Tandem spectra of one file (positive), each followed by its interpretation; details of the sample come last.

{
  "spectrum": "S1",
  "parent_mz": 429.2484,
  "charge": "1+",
  "ions": [[55.0548,11,"C4H7+"],[67.0546,10,"C5H7+"],[69.0702,15,"C5H9+"],[81.0701,27,"C6H9+"],[83.0857,16,"C6H11+"],[93.0700,17,"C7H9+"],[95.0856,12,"C7H11+"],[97.0649,11,"C6H9O+"],[97.1013,50,"C7H13+"],[99.0442,12,"C5H7O2+"],[107.0856,18,"C8H11+"],[121.1012,38],[125.0962,51],[133.0649,100,"C9H9O+"],[139.1118,43,"C9H15O+"],[149.0960,10,"C10H13O+"],[189.1123,31,"C9H17O4+"],[203.1279,28,"C10H19O4+"],[227.1280,22,"C12H19O4+"],[241.1430,19,"C13H21O4+"],[411.2392,16,"C22H35O7+ loss of H2O"],[429.2429,27]]
}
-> Ion formula C22H37O8+; adduct and structure open. Estimated probability 0.98. Elutes at 4.2 min.

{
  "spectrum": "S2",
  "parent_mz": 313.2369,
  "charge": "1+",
  "ions": [[67.0546,53,"C5H7+"],[69.0703,31,"C5H9+"],[71.0859,30,"C5H11+"],[81.0701,82,"C6H9+"],[83.0857,40,"C6H11+"],[85.1015,33,"C6H13+"],[93.0700,64,"C7H9+"],[95.0856,100,"C7H11+"],[97.1013,35,"C7H13+"],[99.0805,30,"C6H11O+"],[107.0856,58,"C8H11+"],[109.1012,59,"C8H13+"],[113.0961,48,"C7H13O+"],[119.0856,32,"C9H11+"],[121.1013,71],[125.0962,81],[133.1012,30],[135.1168,41,"C10H15+"],[147.1171,33,"C11H15+"],[277.1800,40],[277.2158,92,"C18H29O2+ loss of 2 H2O"],[295.2268,38,"C18H31O3+ loss of H2O"]]
}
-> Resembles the [M+H]+ spectrum of FA 18:3;O (m/z 295.2268); the precursor differs by +H2O. Ion formula C18H33O4+. Reads as water added: a hydrated form, or a less dehydrated ion of the same compound. The link is tentative. Elutes at 4.4 min.

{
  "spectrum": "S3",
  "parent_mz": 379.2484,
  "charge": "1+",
  "ions": [[71.0496,15,"C4H7O+"],[81.0700,22,"C6H9+"],[93.0701,33,"C7H9+"],[95.0857,30,"C7H11+"],[99.0441,21,"C5H7O2+"],[107.0856,30,"C8H11+"],[109.0649,15,"C7H9O+"],[109.1013,21,"C8H13+"],[119.0856,18,"C9H11+"],[121.1012,22],[123.0806,22],[125.0963,33],[127.1119,19,"C8H15O+"],[133.1014,22],[135.1172,16,"C10H15+"],[145.1014,17,"C11H13+"],[147.1171,20,"C11H15+"],[149.0961,16,"C10H13O+"],[155.1069,18,"C9H15O2+"],[183.1379,24,"C11H19O2+"],[209.1175,100,"C12H17O3+"],[379.2494,28,"C22H35O5+ (precursor)"]]
}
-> Ion formula C22H35O5+; adduct and structure open. Estimated probability 1.00. Elutes at 4.3 min.

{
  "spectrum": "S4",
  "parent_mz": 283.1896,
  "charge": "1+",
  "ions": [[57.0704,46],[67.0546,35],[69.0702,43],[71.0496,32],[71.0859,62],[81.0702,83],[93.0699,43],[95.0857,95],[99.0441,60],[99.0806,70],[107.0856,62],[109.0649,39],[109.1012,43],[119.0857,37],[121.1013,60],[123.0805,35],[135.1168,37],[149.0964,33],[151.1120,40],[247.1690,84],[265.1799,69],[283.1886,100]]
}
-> Unassigned. Elutes at 4.3 min.

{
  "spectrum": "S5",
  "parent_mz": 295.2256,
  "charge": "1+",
  "ions": [[67.0546,11,"C5H7+"],[69.0702,36,"C5H9+"],[81.0701,31,"C6H9+"],[83.0857,12,"C6H11+"],[93.0700,25,"C7H9+"],[95.0856,49,"C7H11+"],[99.0441,15,"C5H7O2+"],[99.0805,11,"C6H11O+"],[107.0856,38,"C8H11+"],[109.1012,24,"C8H13+"],[119.0856,13,"C9H11+"],[121.1012,65],[123.0805,25],[125.0961,20],[133.1012,12],[135.1168,25,"C10H15+"],[137.0963,10,"C9H13O+"],[137.1325,14,"C10H17+"],[149.1326,24,"C11H17+"],[177.1639,100,"C13H21+"],[277.2159,20,"C18H29O2+ loss of H2O"],[295.2261,11,"C18H31O3+ (precursor)"]]
}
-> Ion formula C18H31O3+; adduct and structure open. Estimated probability 1.00. Elutes at 4.5 min.

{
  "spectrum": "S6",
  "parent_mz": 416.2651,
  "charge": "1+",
  "ions": [[55.0548,12,"C4H7+"],[81.0701,8,"C6H9+"],[83.0494,8,"C5H7O+"],[83.0857,9,"C6H11+"],[85.0650,21,"C5H9O+"],[93.0700,7,"C7H9+"],[95.0857,7,"C7H11+"],[99.0442,85,"C5H7O2+"],[101.0598,30,"C5H9O2+"],[105.0701,8,"C8H9+"],[113.0598,24,"C6H9O2+"],[125.0962,10],[129.0547,12,"C6H9O3+"],[133.1013,32],[147.1169,13,"C11H15+"],[151.1119,10,"C10H15O+"],[157.1012,9,"C12H13+"],[165.1277,9,"C11H17O+"],[175.1119,43,"C12H15O+"],[189.1123,10,"C9H17O4+"],[193.1225,63,"C12H17O2+"],[211.1332,100,"C12H19O3+"]]
}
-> C21H38NO7+; most likely C21H34O7 as [M+NH4]+. No structure assigned. Estimated probability 0.97. Elutes at 4.3 min.

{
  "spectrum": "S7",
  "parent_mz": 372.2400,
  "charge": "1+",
  "ions": [[55.0548,3],[67.0546,4,"C5H7+"],[81.0701,5,"C6H9+"],[83.0857,4,"C6H11+"],[93.0700,6,"C7H9+"],[95.0492,2],[95.0855,4,"C7H11+"],[97.1013,8,"C7H13+"],[99.0441,3],[107.0856,49,"C8H11+"],[109.1012,5,"C8H13+"],[111.0805,2],[121.1012,8],[125.0961,13],[137.0956,2],[149.0962,9,"C10H13O+"],[151.1115,2],[167.1068,100,"C10H15O2+"],[168.1102,5],[171.1020,3],[189.1121,16,"C9H17O4+"],[355.2120,12,"C19H31O6+ loss of NH3"]]
}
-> C19H34NO6+; most likely C19H30O6 as [M+NH4]+. No structure assigned. Estimated probability 0.93. Elutes at 4.3 min.

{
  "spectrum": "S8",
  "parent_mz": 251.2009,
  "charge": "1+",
  "ions": [[67.0546,37,"C5H7+"],[69.0703,27,"C5H9+"],[81.0701,81,"C6H9+"],[93.0699,48,"C7H9+"],[95.0856,100,"C7H11+"],[105.0700,28,"C8H9+"],[107.0857,43,"C8H11+"],[109.1012,54,"C8H13+"],[119.0856,28,"C9H11+"],[121.1013,41],[133.1015,44],[135.1166,26,"C10H15+"],[136.0758,34],[145.1014,26],[147.1172,33,"C11H15+"],[173.1329,30,"C13H17+ loss of C3H10O2"],[193.1588,26,"C13H21O+ loss of C3H6O"],[206.1542,61],[224.1648,83],[233.1535,24],[233.1897,27,"C16H25O+ loss of H2O"],[251.2011,80,"C16H27O2+ (precursor)"]]
}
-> Ion formula C16H27O2+; adduct and structure open. Estimated probability 1.00. Elutes at 4.2 min.

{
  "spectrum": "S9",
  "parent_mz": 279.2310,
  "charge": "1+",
  "ions": [[57.0704,25,"C4H9+"],[67.0546,61,"C5H7+"],[69.0703,25,"C5H9+"],[71.0859,20,"C5H11+"],[79.0545,15,"C6H7+"],[81.0701,100,"C6H9+"],[93.0700,28,"C7H9+"],[95.0856,88,"C7H11+"],[99.0806,20,"C6H11O+"],[107.0856,30,"C8H11+"],[109.1013,48,"C8H13+"],[121.1012,31],[123.0805,18],[123.1169,30,"C9H15+"],[133.1013,15],[135.1167,19,"C10H15+"],[149.0234,38],[149.1325,14,"C11H17+"],[151.1119,22,"C10H15O+"],[163.1119,15,"C11H15O+"],[261.1849,17],[279.2315,47,"C18H31O2+ (precursor)"]]
}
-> Ion formula C18H31O2+; adduct and structure open. Estimated probability 1.00. Elutes at 4.4 min.

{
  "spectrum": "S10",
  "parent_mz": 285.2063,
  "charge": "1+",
  "ions": [[67.0547,13,"C5H7+"],[69.0703,18,"C5H9+"],[71.0859,11,"C5H11+"],[79.0544,13,"C6H7+"],[81.0701,34,"C6H9+"],[83.0858,11,"C6H11+"],[85.0649,11,"C5H9O+"],[93.0700,19,"C7H9+"],[95.0493,13,"C6H7O+"],[95.0856,33,"C7H11+"],[99.0805,19,"C6H11O+"],[107.0857,21,"C8H11+"],[109.0649,29,"C7H9O+"],[109.1012,19,"C8H13+"],[119.0856,12,"C9H11+"],[121.1013,19],[133.1010,17],[151.1119,11,"C10H15O+"],[203.1796,12,"C15H23+ loss of CH6O4"],[240.2324,13],[249.1849,91,"C16H25O2+ loss of 2 H2O"],[267.1956,100,"C16H27O3+ loss of H2O"]]
}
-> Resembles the [M+H-H2O]+ spectrum of FA 18:2;O3 (m/z 311.2217); the precursor differs by -C2H2. Ion formula C16H29O4+. The link is tentative. Elutes at 4.5 min.

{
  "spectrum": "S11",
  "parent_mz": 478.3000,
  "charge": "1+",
  "ions": [[59.0496,16,"C3H7O+"],[60.0449,25],[69.0703,16,"C5H9+"],[81.0702,27,"C6H9+"],[83.0858,19,"C6H11+"],[93.0699,16,"C7H9+"],[95.0856,21,"C7H11+"],[97.1014,32,"C7H13+"],[99.0441,21,"C5H7O2+"],[107.0856,30,"C8H11+"],[125.0962,64],[135.1169,46,"C10H15+"],[153.1276,30,"C10H17O+"],[189.1123,47,"C9H17O4+"],[217.1438,47,"C11H21O4+"],[227.1282,81,"C12H19O4+"],[245.1384,42,"C12H21O5+"],[255.1591,100,"C14H23O4+"],[273.1695,38,"C14H25O5+"],[316.2839,32,"C18H38NO3+"],[425.2541,37,"C23H37O7+ loss of 2 H2O + NH3"],[443.2645,86,"C23H39O8+ loss of H2O + NH3"]]
}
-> Ion formula C23H44NO9+; adduct and structure open. Estimated probability 1.00. Elutes at 4.5 min.

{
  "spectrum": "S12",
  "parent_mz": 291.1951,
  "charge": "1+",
  "ions": [[57.0704,46,"C4H9+"],[71.0495,32,"C4H7O+"],[81.0700,26,"C6H9+"],[85.0649,43,"C5H9O+"],[93.0699,31,"C7H9+"],[95.0856,25,"C7H11+"],[107.0855,33,"C8H11+"],[109.0648,30,"C7H9O+"],[109.1011,25,"C8H13+"],[125.0963,36],[133.1013,25],[135.0806,41],[143.1066,32,"C8H15O2+"],[145.1014,38,"C11H13+"],[147.1171,25,"C11H15+"],[163.1120,42,"C11H15O+"],[187.1117,29,"C13H15O+"],[205.1227,35,"C13H17O2+ loss of C5H10O"],[233.1538,74,"C15H21O2+ loss of C3H6O"],[245.1899,26,"C17H25O+ loss of CH2O2"],[273.1845,56,"C18H25O2+ loss of H2O"],[291.1944,100,"C18H27O3+ (precursor)"]]
}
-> Ion formula C18H27O3+; adduct and structure open. Estimated probability 0.99. Elutes at 4.4 min.

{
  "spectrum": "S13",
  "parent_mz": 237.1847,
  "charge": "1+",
  "ions": [[67.0546,23,"C5H7+"],[71.0495,29,"C4H7O+"],[81.0701,45,"C6H9+"],[91.0543,100,"C7H7+"],[93.0699,28,"C7H9+"],[95.0856,37,"C7H11+"],[105.0699,22,"C8H9+"],[107.0856,36,"C8H11+"],[109.0648,21,"C7H9O+"],[109.1012,34,"C8H13+"],[121.1012,24],[123.1169,17,"C9H15+"],[127.1118,43,"C8H15O+"],[133.1012,29],[135.1169,17,"C10H15+"],[145.1011,22],[151.1118,61,"C10H15O+ loss of C5H10O"],[163.0580,19],[177.0731,21],[219.1182,36],[219.1744,17,"C15H23O+ loss of H2O"],[237.1847,24,"C15H25O2+ (precursor)"]]
}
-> Ion formula C15H25O2+; adduct and structure open. Estimated probability 1.00. Elutes at 4.5 min.

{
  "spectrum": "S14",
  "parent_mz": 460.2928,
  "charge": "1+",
  "ions": [[55.0547,10,"C4H7+"],[59.0497,18,"C3H7O+"],[71.0496,10,"C4H7O+"],[81.0702,13,"C6H9+"],[83.0494,10,"C5H7O+"],[83.0857,10,"C6H11+"],[93.0700,14,"C7H9+"],[95.0856,18,"C7H11+"],[97.1013,20,"C7H13+"],[99.0441,15,"C5H7O2+"],[107.0857,19,"C8H11+"],[121.1012,12],[123.0806,11],[125.0962,26],[135.1169,31,"C10H15+"],[145.1012,16,"C11H13+"],[163.1120,53,"C11H15O+"],[181.1226,15,"C11H17O2+"],[217.1438,68,"C11H21O4+"],[227.1280,100,"C12H19O4+"],[283.1539,33,"C15H23O5+"],[425.2539,57,"C23H37O7+ loss of H2O + NH3"]]
}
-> C23H42NO8+; most likely C23H38O8 as [M+NH4]+. No structure assigned. Estimated probability 0.99. Elutes at 4.2 min.

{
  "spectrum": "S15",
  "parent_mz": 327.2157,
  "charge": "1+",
  "ions": [[67.0546,41,"C5H7+"],[69.0702,32,"C5H9+"],[71.0859,39,"C5H11+"],[81.0701,60,"C6H9+"],[83.0857,32,"C6H11+"],[93.0701,43,"C7H9+"],[95.0856,100,"C7H11+"],[97.0650,35,"C6H9O+"],[97.1013,38,"C7H13+"],[99.0443,31,"C5H7O2+"],[99.0806,37,"C6H11O+"],[107.0857,37,"C8H11+"],[109.1013,44,"C8H13+"],[121.1013,44],[123.0806,88],[125.0962,54],[139.1119,51,"C9H15O+"],[141.0910,58,"C8H13O2+"],[157.1225,47,"C9H17O2+"],[275.2006,34],[277.1799,42,"C17H25O3+ loss of CH6O2"],[293.2105,72]]
}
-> Ion formula probably C18H31O5+. Estimated probability 0.84. Elutes at 4.1 min.

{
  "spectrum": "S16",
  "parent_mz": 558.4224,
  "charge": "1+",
  "ions": [[57.0340,7,"C3H5O+"],[59.0497,100,"C3H7O+"],[97.0650,3],[99.0441,2],[99.0806,2],[107.0857,3],[115.0755,4,"C6H11O2+"],[117.0911,42,"C6H13O2+"],[125.0962,4],[127.1116,2],[143.1069,3],[175.1331,16,"C9H19O3+"],[233.1745,5,"C12H25O4+"],[447.3481,4]]
}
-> Best structure, with high confidence: PPG (9), CC(O)COC(C)COC(C)COC(C)COC(C)COC(C)COC(C)COC(C)COC(C)CO (C27H56O10, [M+NH4]+). Estimated probability 0.91. Elutes at 4.2 min.
Chance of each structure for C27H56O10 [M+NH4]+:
- 0.91 PPG (9), CC(O)COC(C)COC(C)COC(C)COC(C)COC(C)COC(C)COC(C)COC(C)CO
- 0.09 other

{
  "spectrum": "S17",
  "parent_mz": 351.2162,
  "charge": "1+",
  "ions": [[71.0496,7,"C4H7O+"],[83.0858,16,"C6H11+"],[89.0600,18],[93.0700,7,"C7H9+"],[95.0859,10,"C7H11+"],[97.1013,7,"C7H13+"],[99.0442,19,"C5H7O2+"],[107.0856,10,"C8H11+"],[109.0648,8,"C7H9O+"],[109.1016,6,"C8H13+"],[119.0855,7,"C9H11+"],[123.0805,7],[125.0962,8],[133.0860,9],[149.0968,6,"C10H13O+"],[195.1228,12,"C8H19O5+"],[199.1487,6,"C15H19+"],[217.1596,7,"C15H21O+"],[287.2006,9,"C19H27O2+ loss of CH2O2 + H2O"],[315.1951,6,"C20H27O3+ loss of 2 H2O"],[333.2055,10,"C20H29O4+ loss of H2O"],[351.2149,100,"C20H31O5+ (precursor)"]]
}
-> Ion formula C20H31O5+; adduct and structure open. Estimated probability 1.00. Elutes at 4.2 min.

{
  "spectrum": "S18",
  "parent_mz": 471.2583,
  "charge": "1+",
  "ions": [[81.0700,8,"C6H9+"],[83.0856,6,"C6H11+"],[93.0699,7,"C7H9+"],[95.0857,9,"C7H11+"],[97.1013,16,"C7H13+"],[99.0441,7,"C5H7O2+"],[107.0856,11,"C8H11+"],[109.1012,6,"C8H13+"],[121.1014,7],[125.0962,25],[135.0809,6],[135.1169,19,"C10H15+"],[145.1012,9,"C11H13+"],[163.1119,26,"C11H15O+"],[181.1221,6,"C11H17O2+"],[189.1121,16,"C9H17O4+"],[209.1170,6,"C12H17O3+"],[227.1280,100,"C12H19O4+"],[228.1312,5],[245.1382,24,"C12H21O5+"],[283.1541,7,"C15H23O5+"],[453.2494,18,"C24H37O8+ loss of H2O"]]
}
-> Ion formula probably C24H39O9+. Estimated probability 0.89. Elutes at 4.4 min.

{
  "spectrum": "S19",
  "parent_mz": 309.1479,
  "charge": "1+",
  "ions": [[105.0699,16,"C8H9+"],[107.0492,54,"C7H7O+"],[131.0492,18,"C9H7O+"],[133.0648,59,"C9H9O+"],[137.0598,75,"C8H9O2+"],[147.0441,24,"C9H7O2+"],[147.0805,23,"C10H11O+"],[157.0649,15,"C11H9O+"],[161.0598,45,"C10H9O2+"],[162.0677,74,"C10H10O2+•"],[163.0755,17,"C10H11O2+"],[171.0804,11,"C12H11O+"],[175.0755,11,"C11H11O2+"],[185.0962,23,"C13H13O+"],[207.0806,12,"C15H11O+"],[229.0860,22,"C14H13O3+ loss of C6H8"],[235.0755,54,"C16H11O2+ loss of C4H10O"],[249.1275,15,"C18H17O+ loss of C2H4O2"],[255.1014,20,"C16H15O3+ loss of C4H6"],[267.1014,25,"C17H15O3+ loss of C3H6"],[277.1219,22,"C19H17O2+ loss of CH4O"],[309.1479,100,"C20H21O3+ (precursor)"]]
}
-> Ion formula C20H21O3+; adduct and structure open. Estimated probability 0.98. Elutes at 4.5 min.

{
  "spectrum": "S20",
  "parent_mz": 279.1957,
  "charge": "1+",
  "ions": [[57.0704,22,"C4H9+"],[67.0546,60,"C5H7+"],[69.0703,22,"C5H9+"],[71.0859,30,"C5H11+"],[81.0701,100,"C6H9+"],[93.0700,26,"C7H9+"],[95.0493,18,"C6H7O+"],[95.0856,95,"C7H11+"],[99.0805,24,"C6H11O+"],[107.0857,31,"C8H11+"],[109.1013,52,"C8H13+"],[119.0857,16,"C9H11+"],[121.1013,28],[123.1170,31,"C9H15+"],[133.1014,18],[135.1170,21,"C10H15+"],[149.0235,42],[149.0960,18,"C10H13O+"],[151.1119,46,"C10H15O+"],[163.1120,22,"C11H15O+"],[261.1849,24,"C17H25O2+ loss of H2O"],[279.1952,55,"C17H27O3+ (precursor)"]]
}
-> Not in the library, but it fragments like FA 18:3;O offset by -16.0313 = -CH4. Formula C17H26O3, [M+H]+. Treat the relationship as a lead only. Elutes at 4.4 min.

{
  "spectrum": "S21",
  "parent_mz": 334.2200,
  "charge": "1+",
  "ions": [[55.0548,12,"C4H7+"],[67.0545,6,"C5H7+"],[69.0702,9,"C5H9+"],[81.0700,7,"C6H9+"],[83.0857,59,"C6H11+"],[93.0699,8,"C7H9+"],[95.0857,10,"C7H11+"],[97.1013,23,"C7H13+"],[107.0856,7,"C8H11+"],[109.1012,5,"C8H13+"],[111.0805,44,"C7H11O+"],[123.0804,5],[125.0962,33],[129.0911,94,"C7H13O2+"],[133.1015,5],[139.0753,8,"C8H11O2+"],[143.1068,9,"C8H15O2+"],[157.0864,22,"C8H13O3+"],[171.1018,8,"C9H15O3+"],[175.0967,100,"C8H15O4+"],[189.1124,39,"C9H17O4+"],[299.1855,12,"C16H27O5+ loss of H2O + NH3"]]
}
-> C16H32NO6+; most likely C16H28O6 as [M+NH4]+. No structure assigned. Estimated probability 0.99. Elutes at 4.1 min.

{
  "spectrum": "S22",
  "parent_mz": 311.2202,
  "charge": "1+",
  "ions": [[67.0546,36,"C5H7+"],[71.0494,40,"C4H7O+"],[81.0701,62,"C6H9+"],[93.0700,50,"C7H9+"],[95.0857,71,"C7H11+"],[99.0441,98,"C5H7O2+"],[107.0493,37,"C7H7O+"],[107.0856,62,"C8H11+"],[109.1014,45,"C8H13+"],[119.0857,37,"C9H11+"],[121.1013,37],[123.0806,60],[125.0962,48],[133.0649,41,"C9H9O+"],[137.0597,46,"C8H9O2+"],[149.0963,58,"C10H13O+"],[162.0674,36,"C10H10O2+•"],[163.0713,34],[236.0790,37],[275.2004,100,"C18H27O2+ loss of 2 H2O"],[293.2099,75,"C18H29O3+ loss of H2O"],[311.2208,52,"C18H31O4+ (precursor)"]]
}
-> Ion formula probably C18H31O4+. Estimated probability 0.83. Elutes at 4.5 min.

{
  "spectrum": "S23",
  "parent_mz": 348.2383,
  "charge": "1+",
  "ions": [[55.0548,7,"C4H7+"],[67.0547,4,"C5H7+"],[69.0339,3],[79.0545,3],[81.0701,4],[83.0857,11,"C6H11+"],[93.0700,3],[95.0856,3],[97.1013,32,"C7H13+"],[107.0857,9,"C8H11+"],[125.0962,57],[135.0804,5],[143.1069,14,"C8H15O2+"],[153.0910,6,"C9H13O2+"],[171.1018,19,"C9H15O3+"],[189.1123,100,"C9H17O4+"],[190.1159,4],[225.0438,3],[269.0332,4],[307.0485,4],[313.2011,12,"C17H29O5+ loss of H2O + NH3"],[325.0595,2]]
}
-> C17H34NO6+; most likely C17H30O6 as [M+NH4]+. No structure assigned. Estimated probability 0.99. Elutes at 4.4 min.

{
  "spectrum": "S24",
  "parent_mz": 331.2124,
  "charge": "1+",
  "ions": [[55.0548,9,"C4H7+"],[67.0546,5,"C5H7+"],[69.0338,4],[79.0545,3],[81.0701,6,"C6H9+"],[83.0857,13,"C6H11+"],[93.0700,5,"C7H9+"],[95.0856,3],[97.1013,47,"C7H13+"],[107.0856,13,"C8H11+"],[109.1012,3],[125.0962,72],[126.0996,3],[135.0805,6],[139.1118,3],[143.1068,13,"C8H15O2+"],[153.0911,9,"C9H13O2+"],[171.1017,17,"C9H15O3+"],[189.1123,100,"C9H17O4+"],[190.1156,4],[279.1956,6],[313.2029,3]]
}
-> C17H31O6+; most likely C17H30O6 as [M+H]+. No structure assigned. Estimated probability 0.98. Elutes at 4.4 min.
Chance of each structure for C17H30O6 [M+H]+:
- 0.10 O=C(O)CCCCCCCOC(=O)CCCCCCCC(=O)O (in silico)
- 0.90 other

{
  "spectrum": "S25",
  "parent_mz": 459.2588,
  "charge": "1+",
  "ions": [[55.0548,7,"C4H7+"],[67.0546,9,"C5H7+"],[81.0701,12,"C6H9+"],[83.0858,7,"C6H11+"],[91.0543,8,"C7H7+"],[93.0700,12,"C7H9+"],[95.0857,9,"C7H11+"],[97.1013,22,"C7H13+"],[99.0443,12,"C5H7O2+"],[107.0856,22,"C8H11+"],[109.1013,25,"C8H13+"],[125.0962,32],[133.1012,47],[151.1119,37,"C10H15O+"],[169.1225,7,"C10H17O2+"],[189.1125,22,"C9H17O4+"],[227.1281,56,"C12H19O4+"],[245.1380,18,"C12H21O5+"],[253.1435,100,"C14H21O4+"],[271.1537,15,"C14H23O5+"],[423.2379,17,"C23H35O7+ loss of 2 H2O"],[441.2484,17,"C23H37O8+ loss of H2O"]]
}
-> Ion formula C23H39O9+; adduct and structure open. Estimated probability 0.96. Elutes at 4.4 min.

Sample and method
Sample origin: Homo sapiens
Mass spectrometer: Q Exactive
Material: arm skin
Extract: ethanol-water (9:1)
Method: C18 positive ESI, Q Exactive
Clinical group: healthy
Study: Amerindians UrbanizationGradient
Tags: feces, urine, skin, urban
